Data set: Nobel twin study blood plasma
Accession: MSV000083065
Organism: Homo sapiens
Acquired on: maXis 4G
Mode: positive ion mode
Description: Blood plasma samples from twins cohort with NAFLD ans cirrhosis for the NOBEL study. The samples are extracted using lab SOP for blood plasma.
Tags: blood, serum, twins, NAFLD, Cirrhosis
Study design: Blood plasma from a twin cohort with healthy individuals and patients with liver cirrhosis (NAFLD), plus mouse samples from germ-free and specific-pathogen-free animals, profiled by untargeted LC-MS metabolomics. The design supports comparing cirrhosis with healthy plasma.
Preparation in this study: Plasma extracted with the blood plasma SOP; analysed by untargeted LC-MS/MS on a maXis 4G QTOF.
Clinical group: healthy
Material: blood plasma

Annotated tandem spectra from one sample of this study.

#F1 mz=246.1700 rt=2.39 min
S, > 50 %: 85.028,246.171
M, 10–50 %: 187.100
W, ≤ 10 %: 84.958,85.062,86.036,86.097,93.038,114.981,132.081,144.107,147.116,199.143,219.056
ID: Ion formula C12H24NO4+; adduct and structure open.
Fragment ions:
  246.171 = precursor
  86.097 = C5H12N+
  85.028 = C4H5O2+

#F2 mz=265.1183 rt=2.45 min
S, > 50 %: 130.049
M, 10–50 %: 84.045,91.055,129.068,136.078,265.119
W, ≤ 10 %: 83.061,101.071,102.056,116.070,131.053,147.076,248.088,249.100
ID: [M+H]+, C13H16N2O4, NC(=O)CCC(NC(=O)Cc1ccccc1)C(=O)O, Phenylacetylglutamine [level 2] No standard was run, so an isomer is possible. Compound class: Carboxylic acids and derivatives.
Fragment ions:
  265.119 = precursor
  147.076 = C5H11N2O3+ from *NC(CCC(N)=O)C(=O)O
  130.049 = C5H8NO3+ from *C(CCC(N)=O)C(=O)O
  102.056 = C4H8NO2+
  101.071 = C4H9N2O+
  91.055 = C7H7+ benzyl/tropylium
  84.045 = C4H6NO+
  83.061 = C4H7N2+

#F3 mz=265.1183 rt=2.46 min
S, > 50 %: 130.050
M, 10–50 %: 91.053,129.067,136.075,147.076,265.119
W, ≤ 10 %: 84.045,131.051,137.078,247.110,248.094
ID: [M+H]+, C13H16N2O4, NC(=O)CCC(NC(=O)Cc1ccccc1)C(=O)O, Phenylacetylglutamine [level 2] No standard was run, so an isomer is possible.
Fragment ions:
  265.119 = precursor
  147.076 = C5H11N2O3+ from *NC(CCC(N)=O)C(=O)O
  136.075 = C8H10NO+ from *NC(=O)Cc1ccccc1
  130.050 = C5H8NO3+ from *C(CCC(N)=O)C(=O)O
  129.067 = C5H9N2O2+
  91.053 = C7H7+ benzyl/tropylium
  84.045 = C4H6NO+

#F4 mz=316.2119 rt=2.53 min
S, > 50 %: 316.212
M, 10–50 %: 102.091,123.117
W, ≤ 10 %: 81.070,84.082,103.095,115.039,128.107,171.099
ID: Likely formula C16H29NO5 ([M+H]+, ion C16H30NO5+). Class: Fatty Acyls.
Fragment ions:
  316.212 = precursor
  128.107 = C7H14NO+
  123.117 = C9H15+
  115.039 = C5H7O3+
  102.091 = C5H12NO+
  81.070 = C6H9+
Candidates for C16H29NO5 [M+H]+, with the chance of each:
  COC(=O)CCC(=O)OCCN1C(C)(C)CC(O)CC1(C)C (0.10)
  CC1(C)CC(OC(=O)CCCC(=O)O)CC(C)(C)N1CCO (in silico) (0.03)
  COC(=O)CCC(=O)OC1CC(C)(C)N(CCO)C(C)(C)C1 (in silico) (0.03)
  none of these (0.84)

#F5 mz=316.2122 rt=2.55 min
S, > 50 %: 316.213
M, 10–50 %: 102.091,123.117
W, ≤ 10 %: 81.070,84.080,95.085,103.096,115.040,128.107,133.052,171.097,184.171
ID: Likely formula C16H29NO5 ([M+H]+, ion C16H30NO5+). Class: Fatty Acyls.
Fragment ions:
  316.213 = precursor
  128.107 = C7H14NO+
  123.117 = C9H15+
  115.040 = C5H7O3+
  102.091 = C5H12NO+
  84.080 = C5H10N+
  81.070 = C6H9+
Candidates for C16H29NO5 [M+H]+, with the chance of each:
  COC(=O)CCC(=O)OCCN1C(C)(C)CC(O)CC1(C)C (0.09)
  CC1(C)CC(OC(=O)CCCC(=O)O)CC(C)(C)N1CCO (in silico) (0.03)
  COC(=O)CCC(=O)OC1CC(C)(C)N(CCO)C(C)(C)C1 (in silico) (0.03)
  none of these (0.85)

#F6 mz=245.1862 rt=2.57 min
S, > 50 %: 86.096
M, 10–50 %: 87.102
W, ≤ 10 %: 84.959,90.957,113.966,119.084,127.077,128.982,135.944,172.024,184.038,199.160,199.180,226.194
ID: Likely formula C12H24N2O3 ([M+H]+, ion C12H25N2O3+). Class: Carboxylic acids and derivatives.
Fragment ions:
  199.180 = C11H23N2O+ loss of CH2O2
  86.096 = C5H12N+
Candidates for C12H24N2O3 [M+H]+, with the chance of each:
  Leucylleucine, CC(C)CC(N)C(=O)NC(CC(C)C)C(=O)O (0.40)
  H-Leu-Ile-OH, CCC(C)C(NC(=O)C(N)CC(C)C)C(=O)O (0.11)
  H-Ile-Leu-OH, CCC(C)C(N)C(=O)NC(CC(C)C)C(=O)O (0.06)
  none of these (0.43)

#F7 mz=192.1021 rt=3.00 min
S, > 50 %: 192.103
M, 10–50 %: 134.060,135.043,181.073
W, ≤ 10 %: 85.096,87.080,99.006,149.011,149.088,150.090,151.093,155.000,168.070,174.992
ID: Not annotated.

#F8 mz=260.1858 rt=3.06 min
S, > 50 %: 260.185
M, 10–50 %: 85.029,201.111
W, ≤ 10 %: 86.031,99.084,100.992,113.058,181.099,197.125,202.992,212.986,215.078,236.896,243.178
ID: Ion formula C13H26NO4+; adduct and structure open.
Fragment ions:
  260.185 = precursor
  85.029 = C4H5O2+

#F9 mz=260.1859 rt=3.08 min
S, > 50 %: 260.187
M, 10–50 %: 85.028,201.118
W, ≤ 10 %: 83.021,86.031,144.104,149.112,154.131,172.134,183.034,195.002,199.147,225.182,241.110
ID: Ion formula C13H26NO4+; adduct and structure open.
Fragment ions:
  260.187 = precursor
  172.134 = C9H18NO2+ loss of C4H8O2
  85.028 = C4H5O2+

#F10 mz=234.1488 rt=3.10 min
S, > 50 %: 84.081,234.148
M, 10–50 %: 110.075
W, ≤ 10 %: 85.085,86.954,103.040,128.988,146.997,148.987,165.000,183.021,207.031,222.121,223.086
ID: Ion formula C14H20NO2+; adduct and structure open.
Fragment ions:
  234.148 = precursor
  84.081 = C5H10N+

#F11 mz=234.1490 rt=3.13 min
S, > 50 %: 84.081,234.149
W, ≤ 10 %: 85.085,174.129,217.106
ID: Ion formula C14H20NO2+; adduct and structure open.
Fragment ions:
  234.149 = precursor
  84.081 = C5H10N+

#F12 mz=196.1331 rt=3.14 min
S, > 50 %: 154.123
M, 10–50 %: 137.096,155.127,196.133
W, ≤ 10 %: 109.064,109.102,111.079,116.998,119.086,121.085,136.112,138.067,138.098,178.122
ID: Ion formula C11H18NO2+; adduct and structure open.
Fragment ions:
  196.133 = precursor
  178.122 = C11H16NO+ loss of H2O
  154.123 = C9H16NO+ loss of C2H2O
  137.096 = C9H13O+ loss of C2H5NO
  136.112 = C9H14N+ loss of C2H4O2
  119.086 = C9H11+ loss of C2H7NO2
  109.064 = C7H9O+ loss of C4H9NO

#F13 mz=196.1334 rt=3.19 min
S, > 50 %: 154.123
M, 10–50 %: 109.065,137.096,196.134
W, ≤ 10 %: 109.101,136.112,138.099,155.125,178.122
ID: Ion formula C11H18NO2+; adduct and structure open.
Fragment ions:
  196.134 = precursor
  154.123 = C9H16NO+ loss of C2H2O
  137.096 = C9H13O+ loss of C2H5NO
  136.112 = C9H14N+ loss of C2H4O2
  109.101 = C8H13+ loss of C3H5NO2
  109.065 = C7H9O+ loss of C4H9NO

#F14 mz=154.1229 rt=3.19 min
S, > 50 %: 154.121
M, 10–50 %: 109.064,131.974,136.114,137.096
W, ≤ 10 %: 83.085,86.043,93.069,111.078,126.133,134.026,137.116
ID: Ion formula C9H16NO+; adduct and structure open.
Fragment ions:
  154.121 = precursor
  137.096 = C9H13O+ loss of NH3
  109.064 = C7H9O+ loss of C2H7N
  93.069 = C7H9+ loss of C2H7NO
  83.085 = C6H11+ loss of C3H5NO

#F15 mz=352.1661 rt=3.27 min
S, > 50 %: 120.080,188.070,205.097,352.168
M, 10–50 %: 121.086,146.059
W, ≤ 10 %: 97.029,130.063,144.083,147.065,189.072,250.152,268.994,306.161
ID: Level 3: C20H21N3O3 | [M+H]+ | H-phe-trp-oh or isomer | NC(Cc1ccccc1)C(=O)NC(Cc1c[nH]c2ccccc12)C(=O)O.
Fragment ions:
  352.168 = precursor
  205.097 = C11H13N2O2+
  188.070 = C11H10NO2+
  146.059 = C9H8NO+
  120.080 = C8H10N+

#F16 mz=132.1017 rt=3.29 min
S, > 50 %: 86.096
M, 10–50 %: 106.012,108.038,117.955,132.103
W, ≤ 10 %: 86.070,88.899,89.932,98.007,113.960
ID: Likely formula C6H13NO2 ([M+H]+, ion C6H14NO2+). Class: Carboxylic acids and derivatives.
Fragment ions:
  132.103 = precursor
  86.096 = C5H12N+ loss of CH2O2
Candidates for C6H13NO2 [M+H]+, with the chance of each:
  Isoleucine, CCC(C)C(N)C(=O)O (0.15)
  Leucine, CC(C)CC(N)C(=O)O (0.05)
  none of these (0.80)

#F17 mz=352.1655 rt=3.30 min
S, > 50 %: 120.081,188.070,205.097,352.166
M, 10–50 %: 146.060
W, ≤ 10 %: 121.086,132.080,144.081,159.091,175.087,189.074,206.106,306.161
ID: Level 2: H-phe-trp-oh | C20H21N3O3 | [M+H]+ | NC(Cc1ccccc1)C(=O)NC(Cc1c[nH]c2ccccc12)C(=O)O No standard was run, so an isomer is possible. Belongs to Organic acids and derivatives / Carboxylic acids and derivatives.
Fragment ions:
  352.166 = precursor
  205.097 = C11H13N2O2+ from *NC(Cc1c[nH]c2ccccc12)C(=O)O
  188.070 = C11H10NO2+ from *C(Cc1c[nH]c2ccccc12)C(=O)O
  175.087 = C10H11N2O+
  159.091 = C10H11N2+ tryptophan immonium
  146.060 = C9H8NO+
  120.081 = C8H10N+ phenylalanine immonium

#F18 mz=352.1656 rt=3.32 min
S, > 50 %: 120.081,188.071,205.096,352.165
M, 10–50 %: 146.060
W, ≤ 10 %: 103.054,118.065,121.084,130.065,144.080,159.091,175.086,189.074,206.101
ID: Neutral formula C20H21N3O3 ([M+H]+); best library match H-phe-trp-oh, SMILES NC(Cc1ccccc1)C(=O)NC(Cc1c[nH]c2ccccc12)C(=O)O. Compound class: Carboxylic acids and derivatives.
Fragment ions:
  352.165 = precursor
  205.096 = C11H13N2O2+ from *NC(Cc1c[nH]c2ccccc12)C(=O)O
  188.071 = C11H10NO2+ from *C(Cc1c[nH]c2ccccc12)C(=O)O
  175.086 = C10H11N2O+
  159.091 = C10H11N2+ tryptophan immonium
  146.060 = C9H8NO+
  130.065 = C9H8N+ indolylmethyl (quinolinium)
  120.081 = C8H10N+ phenylalanine immonium
  103.054 = C8H7+

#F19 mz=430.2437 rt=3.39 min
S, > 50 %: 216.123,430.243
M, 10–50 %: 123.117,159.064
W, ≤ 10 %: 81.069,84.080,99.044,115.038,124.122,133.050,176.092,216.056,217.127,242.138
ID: Likely formula C21H35NO8 ([M+H]+, ion C21H36NO8+). Class: Carboxylic acids and derivatives.
Fragment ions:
  430.243 = precursor
  242.138 = C12H20NO4+
  216.123 = C10H18NO4+
  176.092 = C7H14NO4+
  159.064 = C7H11O4+
  123.117 = C9H15+
  84.080 = C5H10N+
  81.069 = C6H9+
Candidates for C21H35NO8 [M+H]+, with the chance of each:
  COC(=O)CCC(=O)OCCN1C(C)(C)CC(OC(=O)CCC(=O)OC)CC1(C)C (0.54)
  none of these (0.46)

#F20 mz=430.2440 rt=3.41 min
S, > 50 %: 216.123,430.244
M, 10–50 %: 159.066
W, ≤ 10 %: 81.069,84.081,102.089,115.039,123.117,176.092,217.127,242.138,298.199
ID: Likely formula C21H35NO8 ([M+H]+, ion C21H36NO8+). Class: Carboxylic acids and derivatives.
Fragment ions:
  430.244 = precursor
  216.123 = C10H18NO4+
  159.066 = C7H11O4+
  123.117 = C9H15+
  115.039 = C5H7O3+
Candidates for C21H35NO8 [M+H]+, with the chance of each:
  COC(=O)CCC(=O)OCCN1C(C)(C)CC(OC(=O)CCC(=O)OC)CC1(C)C (0.55)
  none of these (0.45)

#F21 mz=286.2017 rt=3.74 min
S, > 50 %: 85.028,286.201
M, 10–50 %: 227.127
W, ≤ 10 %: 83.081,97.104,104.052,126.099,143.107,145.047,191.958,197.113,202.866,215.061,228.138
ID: Ion formula C15H28NO4+; adduct and structure open. Class: Fatty Acyls.
Fragment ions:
  286.201 = precursor
  227.127 = C12H19O4+ loss of C3H9N
  143.107 = C8H15O2+
  85.028 = C4H5O2+

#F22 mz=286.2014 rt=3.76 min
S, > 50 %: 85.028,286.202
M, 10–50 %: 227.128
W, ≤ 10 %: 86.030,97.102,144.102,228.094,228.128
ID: Ion formula C15H28NO4+; adduct and structure open. Class: Fatty Acyls.
Fragment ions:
  286.202 = precursor
  227.128 = C12H19O4+ loss of C3H9N
  144.102 = C7H14NO2+
  97.102 = C7H13+
  85.028 = C4H5O2+

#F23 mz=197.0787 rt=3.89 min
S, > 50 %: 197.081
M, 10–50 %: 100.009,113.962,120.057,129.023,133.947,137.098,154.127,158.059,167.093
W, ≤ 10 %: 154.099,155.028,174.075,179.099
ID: Not annotated.

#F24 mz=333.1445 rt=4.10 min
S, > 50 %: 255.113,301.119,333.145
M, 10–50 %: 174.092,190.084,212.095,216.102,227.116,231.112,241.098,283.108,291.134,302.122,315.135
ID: Likely formula C17H20N2O5 ([M+H]+, ion C17H21N2O5+).
Fragment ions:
  333.145 = precursor
  301.119 = C16H17N2O4+ loss of CH4O
  291.134 = C15H19N2O4+ loss of C2H2O
  283.108 = C16H15N2O3+ loss of CH6O2
  255.113 = C15H15N2O2+ loss of C2H6O3
  241.098 = C14H13N2O2+ loss of C3H8O3
  231.112 = C13H15N2O2+
  216.102 = C13H14NO2+
  212.095 = C13H12N2O+•
  174.092 = C11H12NO+

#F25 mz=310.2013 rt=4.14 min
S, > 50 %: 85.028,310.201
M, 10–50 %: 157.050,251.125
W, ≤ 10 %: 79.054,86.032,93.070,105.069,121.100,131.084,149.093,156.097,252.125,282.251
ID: Ion formula C17H28NO4+; adduct and structure open.
Fragment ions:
  310.201 = precursor
  157.050 = C7H9O4+
  105.069 = C8H9+
  93.070 = C7H9+
  85.028 = C4H5O2+
  79.054 = C6H7+

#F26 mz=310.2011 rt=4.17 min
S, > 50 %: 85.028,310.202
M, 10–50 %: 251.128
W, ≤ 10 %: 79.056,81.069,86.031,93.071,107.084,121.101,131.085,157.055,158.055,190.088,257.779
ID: Ion formula C17H28NO4+; adduct and structure open. Class: Fatty Acyls.
Fragment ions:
  310.202 = precursor
  251.128 = C14H19O4+ loss of C3H9N
  121.101 = C9H13+
  85.028 = C4H5O2+

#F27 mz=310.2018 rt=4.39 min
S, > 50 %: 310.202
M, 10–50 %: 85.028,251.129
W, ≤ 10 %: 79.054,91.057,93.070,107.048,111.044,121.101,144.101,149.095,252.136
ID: Lipid: CAR 10:3 (C17H27NO4, [M+H]+).
Fragment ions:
  310.202 = precursor
  251.129 = C14H19O4+ loss of C3H9N
  149.095 = C10H13O+
  144.101 = C7H14NO2+
  121.101 = C9H13+
  85.028 = C4H5O2+
  79.054 = C6H7+

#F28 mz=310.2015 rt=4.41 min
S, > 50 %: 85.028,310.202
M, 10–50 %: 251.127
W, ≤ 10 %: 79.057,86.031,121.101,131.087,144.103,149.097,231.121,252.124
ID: Level 3: CAR 10:3 | C17H27NO4 | [M+H]+. Double-bond position and branching are not determined.
Fragment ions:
  310.202 = precursor
  251.127 = C14H19O4+ loss of C3H9N
  121.101 = C9H13+
  85.028 = C4H5O2+

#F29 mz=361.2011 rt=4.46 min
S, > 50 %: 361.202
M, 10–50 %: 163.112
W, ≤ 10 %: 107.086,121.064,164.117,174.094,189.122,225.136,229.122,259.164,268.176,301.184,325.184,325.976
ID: Ion formula C21H29O5+; adduct and structure open.
Fragment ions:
  361.202 = precursor
  229.122 = C15H17O2+
  163.112 = C11H15O+
  121.064 = C8H9O+
  107.086 = C8H11+
Candidates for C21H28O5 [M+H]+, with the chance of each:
  CC12CCC(=O)CC1=CCC1C2C(=O)CC2(C)C1CCC2(O)C(=O)CO (0.27)
  Cortisone, CC12CCC(=O)C=C1CCC1C2C(=O)CC2(C)C1CCC2(O)C(=O)CO (0.04)
  none of these (0.69)

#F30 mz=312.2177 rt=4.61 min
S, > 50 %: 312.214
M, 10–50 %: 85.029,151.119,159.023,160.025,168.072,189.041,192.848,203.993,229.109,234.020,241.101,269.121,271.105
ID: Unassigned.

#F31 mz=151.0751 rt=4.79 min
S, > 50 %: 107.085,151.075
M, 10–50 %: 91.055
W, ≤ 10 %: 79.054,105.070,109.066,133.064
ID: Ion formula C9H11O2+; adduct and structure open. Class: Benzene and substituted derivatives.
Fragment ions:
  151.075 = precursor
  133.064 = C9H9O+ loss of H2O
  107.085 = C8H11+ loss of CO2
  105.070 = C8H9+ loss of CH2O2
  91.055 = C7H7+ loss of C2H4O2

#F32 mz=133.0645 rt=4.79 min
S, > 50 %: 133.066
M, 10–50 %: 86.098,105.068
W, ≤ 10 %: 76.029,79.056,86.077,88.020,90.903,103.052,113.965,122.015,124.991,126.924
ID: No confident match or formula.

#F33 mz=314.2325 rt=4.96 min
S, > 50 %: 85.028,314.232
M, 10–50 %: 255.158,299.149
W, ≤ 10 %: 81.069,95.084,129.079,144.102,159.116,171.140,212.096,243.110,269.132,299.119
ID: [M+H]+ of CAR 10:1, C17H31NO4 (rule-based lipid annotation). The chain is known only by its carbons and double bonds.
Fragment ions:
  314.232 = precursor
  255.158 = C14H23O4+ loss of C3H9N
  159.116 = C12H15+
  144.102 = C7H14NO2+
  85.028 = C4H5O2+
  81.069 = C6H9+
